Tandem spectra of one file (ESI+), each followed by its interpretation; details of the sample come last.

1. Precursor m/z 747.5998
95.104:3  121.106:4  136.075:5(C8H10NO+)  155.014:3  173.093:4  174.981:3  184.074:100  185.076:14  247.235:3  321.328:4  363.281:3  394.777:3  556.257:4  603.533:3  604.531:4  605.553:13  606.566:7(C35H77NO4P+)  629.604:4  682.610:3  688.318:3  717.041:4  719.710:3  734.128:3  738.362:4
Annotation?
Ion formula C41H84N2O7P+; adduct and structure open. Retention time: 13.5 min.

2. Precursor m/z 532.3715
104.109:22(C5H14NO+)  138.058:3  146.981:6(C2H5NaO4P+)  473.298:100(C23H47NaO6P+)  474.297:19(C22H46NNaO6P+)  475.299:8  532.369:6(C26H56NNaO6P+ precursor)
Best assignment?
[M+Na]+ of C26H56NO6P. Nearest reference: LPC O-18:0; the fit is partial. Belongs to ether lysophosphatidylcholine. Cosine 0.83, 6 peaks. Retention time: 7.6 min.

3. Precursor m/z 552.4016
104.110:19  130.088:8(C6H12NO2+)  138.022:7  153.124:10  177.091:5(C11H13O2+)  184.075:100  195.105:6  195.968:7  211.133:5(C12H19O3+)  243.971:8  254.184:8  256.226:6(C15H30NO2+)  258.111:15  271.108:8(C13H20O4P+)  277.233:7  352.307:5  357.146:6  367.306:6  368.201:7  370.337:8  396.419:5(C26H54NO+)  429.354:6  506.429:6  534.394:8(C28H57NO6P+)
Which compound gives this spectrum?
C28H59NO7P+; most likely C28H58NO7P as [M+H]+. No structure assigned. Class: Glycerophospholipids. Retention time: 8.1 min.

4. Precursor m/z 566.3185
104.110:3  121.106:3  133.100:3  146.983:15(C2H5NaO4P+)  159.089:4  165.123:4  175.154:4  184.074:100  185.077:6  203.181:6(C15H23+)  217.082:3  249.185:4  260.930:4  317.204:4  361.275:9  383.258:12  384.265:4  454.239:4  456.242:3  465.092:4  505.237:4  507.247:23(C25H41NaO7P+)  508.256:10  563.380:4
What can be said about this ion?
Ion formula C28H50NNaO7P+; adduct and structure open. Class: Glycerophospholipids. Retention time: 6.4 min.

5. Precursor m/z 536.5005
236.237:3  250.252:11(C17H32N+)  256.267:4  262.253:100(C18H32N+)  263.256:23  280.263:15(C18H34NO+)  282.274:5
Identity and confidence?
C34H66NO3+; most likely C34H65NO3 as [M+H]+. No structure assigned. Class: Sphingolipids. Retention time: 11.4 min.

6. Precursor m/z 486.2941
84.088:10  86.009:6  97.066:6(C6H9O+)  109.106:11  120.966:8  146.003:10  146.991:6  149.026:5  160.078:10(C10H10NO+)  172.954:6  176.994:54  184.072:6  184.151:7  195.003:7(C3H9NaO6P+)  197.010:6  220.040:8  230.125:8  257.198:7  272.173:6  291.978:6  293.300:9  294.307:7  340.142:7  343.190:6  346.966:7  351.178:5  364.966:7  365.198:7  378.172:7  425.239:15(C21H39NaO5P+)  443.254:100(C21H41NaO6P+)  444.254:16  445.262:6  459.214:10  477.224:6  486.301:19(C23H46NNaO6P+ precursor)
Identity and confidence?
Ion formula C23H46NNaO6P+; adduct and structure open. Class: Glycerophospholipids. Retention time: 7.0 min.

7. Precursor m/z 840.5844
81.071:9(C6H9+)  97.110:8  146.980:15  184.073:100  185.079:9  221.228:8(C16H29+)  238.091:8  350.221:8  417.415:8  473.367:6(C30H49O4+)  563.533:8  635.537:7  654.548:12  657.565:7  659.534:8  663.543:10  681.356:7  681.596:7  721.484:7  722.517:7  779.563:8  781.500:18  782.512:18(C44H74NNaO7P+)  782.605:9  783.536:18(C45H77NaO7P+)  809.610:6  837.618:12  838.654:9  840.590:11(C48H84NNaO7P+ precursor)
Annotation?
Ion formula C48H84NNaO7P+; adduct and structure open. Class: Glycerophospholipids. Another ion of the same compound would help confirm this. Retention time: 11.6 min.

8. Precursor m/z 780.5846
105.061:4  119.089:6  136.083:3  159.112:4  177.169:4  184.075:100  185.133:5(C14H17+)  215.141:5  269.232:6  285.110:4  306.289:4  335.332:4(C23H43O+)  337.273:9(C21H37O3+)  339.286:18(C21H39O3+)  359.329:6(C25H43O+)  361.273:22(C23H37O3+)  362.267:5(C22H36NO3+)  363.283:3  364.286:4  387.294:22  388.303:4  389.303:22(C25H41O3+)  390.299:9(C24H40NO3+)  391.303:5  392.293:11  420.326:5  421.333:4  446.345:4  574.920:5  601.511:4  609.397:3  639.567:18  640.575:7  641.596:8  642.579:5  726.685:4
Identity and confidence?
Best ion formula, uncertain: C45H83NO7P+. Retention time: 7.1 min.

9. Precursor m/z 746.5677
112.053:7  133.104:8  145.097:7  155.070:6(C8H11O3+)  184.073:45(C5H15NO4P+)  185.076:7  191.081:7  213.165:6(C16H21+)  265.249:12  268.274:7  284.154:6  308.296:9(C20H38NO+)  340.290:9  361.275:13(C23H37O3+)  363.128:7  370.218:7  385.275:15  386.279:7  390.281:6  448.161:7  474.190:6  489.001:6  502.675:8  503.206:6  538.231:8  564.544:8  602.524:6(C35H73NO4P+)  603.528:39  604.529:23  605.545:100  605.920:6  606.557:20(C35H77NO4P+)  607.558:14  652.971:7  730.390:6  732.912:6
Best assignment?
Ion formula C41H81NO8P+; adduct and structure open. Class: Glycerophospholipids. Retention time: 6.4 min.

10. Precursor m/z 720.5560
86.099:5  184.074:100  185.075:4  279.271:4(C19H35O+)  361.274:13(C23H37O3+)  364.267:4  466.329:4  577.513:18  578.519:5  583.507:3
Best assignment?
Fragments are those of a phosphatidylcholine. Mass fits PC 31:0, C39H78NO8P, as [M+H]+. Sum composition; the individual chains are not resolved. Retention time: 7.7 min.

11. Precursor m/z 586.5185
105.074:5  109.137:6  123.045:6(C7H7O2+)  131.087:7(C10H11+)  131.133:6  187.150:3  212.209:7  252.274:11  254.277:5  264.268:100(C18H34N+)  265.275:11  281.253:5  282.276:25(C18H36NO+)  283.285:6  349.364:4  359.261:3  400.367:4  459.344:4  490.226:5  541.494:3  546.530:4  568.511:5(C38H66NO2+)
What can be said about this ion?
C38H68NO3+; most likely C38H67NO3 as [M+H]+. No structure assigned. Class: Sphingolipids. Retention time: 11.4 min.

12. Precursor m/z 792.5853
146.983:3  184.074:100  185.077:6  605.549:14  606.552:5  733.512:11(C41H75NaO7P+)  734.517:5  792.588:11(C44H84NNaO7P+ precursor)
Annotation?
Precursor ion composition C44H84NNaO7P+; no structure assigned. Retention time: 9.6 min.

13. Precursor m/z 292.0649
123.002:6  128.065:7  129.072:13(C10H9+)  158.978:100(C7H5Cl2+)  159.981:8  160.975:53
What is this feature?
Ion formula C16H16Cl2N+; adduct and structure open. Class: Tetralins. Retention time: 5.1 min.

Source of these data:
Organism or sample type: Homo sapiens
Acquired on: maXis
Sample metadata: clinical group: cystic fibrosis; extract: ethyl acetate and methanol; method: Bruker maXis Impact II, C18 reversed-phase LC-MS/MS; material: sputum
Title: Longitudinal CF Sputum Samples
Keywords: Cystic Fibrosis
